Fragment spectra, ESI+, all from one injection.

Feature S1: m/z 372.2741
[271.154  100 = C14H23O5+, 162.020  97, 60.056  76, 89.060  54, 121.065  47 = C8H9O+, 165.091  42 = C10H13O2+, 133.086  30, 85.101  26 = C6H13+, 90.977  13, 355.249  10, 147.080  9 = C10H11O+, 272.155  8, 208.950  8, 80.948  6, 158.081  6 = C7H12NO3+, 153.050  6, 209.116  6, 164.866  5]
Best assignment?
Composition C20H38NO5+; not identified further. It comes off at 5.8 min.

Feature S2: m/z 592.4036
[89.060  100 = C4H9O2+, 133.086  64 = C6H13O3+, 85.101  30 = C6H13+, 249.185  29 = C16H25O2+, 205.159  18 = C14H21O+, 87.044  16 = C4H7O2+, 177.112  15 = C8H17O4+, 121.065  13 = C8H9O+, 147.081  11 = C10H11O+, 165.091  10 = C10H13O2+, 131.070  6 = C6H11O3+, 57.070  6 = C4H9+, 447.347  4, 575.378  4 = C30H55O10+ (NH3 lost), 293.211  4 = C18H29O3+, 134.089  4, 163.112  4 = C11H15O+, 191.107  3 = C12H15O2+, 175.097  3 = C8H15O4+, 107.070  3 = C4H11O3+, 209.117  3 = C12H17O3+, 90.063  3, 135.081  3 = C9H11O+, 149.096  3 = C10H13O+]
Identity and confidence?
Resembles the [M+NH4]+ spectrum of Nonoxynol-9 (CCCCCCCCCc1ccc(OCCOCCOCCOCCOCCOCCOCCOCCOCCO)cc1, m/z 634.4525); the precursor differs by -C3H6. Likely C30H54O10, observed as [M+NH4]+. The formula is firmer than the structure. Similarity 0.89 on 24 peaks. It comes off at 5.9 min.

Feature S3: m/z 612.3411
[89.060  100 = C4H9O2+, 133.086  73 = C6H13O3+, 515.357  48 = C28H51O8+ (H3NO3S lost), 57.070  43 = C4H9+, 121.065  37 = C8H9O+, 277.216  33 = C18H29O2+, 403.233  27 = C20H35O8+, 233.190  26 = C16H25O+, 165.091  26 = C10H13O2+, 532.384  22 = C28H54NO8+ (SO3 lost), 177.112  21 = C8H17O4+, 209.117  13 = C12H17O3+, 87.044  11 = C4H7O2+, 147.080  10 = C10H11O+, 321.242  8 = C20H33O3+, 516.361  6, 131.070  5 = C6H11O3+, 149.096  4 = C10H13O+, 447.349  4 = C25H51O4S+, 315.179  4 = C16H27O6+, 221.138  4 = C10H21O5+, 191.107  3, 278.218  3, 211.133  3, 93.070  3, 167.106  3, 404.235  3, 533.387  3, 259.206  2, 234.193  2, 163.111  2, 90.063  2]
What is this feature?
Composition C28H54NO11S+; not identified further. Likely class: Benzene and substituted derivatives. It comes off at 6.0 min.

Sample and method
Sample origin: Homo sapiens
Mass spectrometer: Q Exactive
Method: C18 RP UHPLC positive, Q Exactive
Treatment: stored in buffer
Material: stool
Study: Neurogerm Core buffer-stored samples.
Accession: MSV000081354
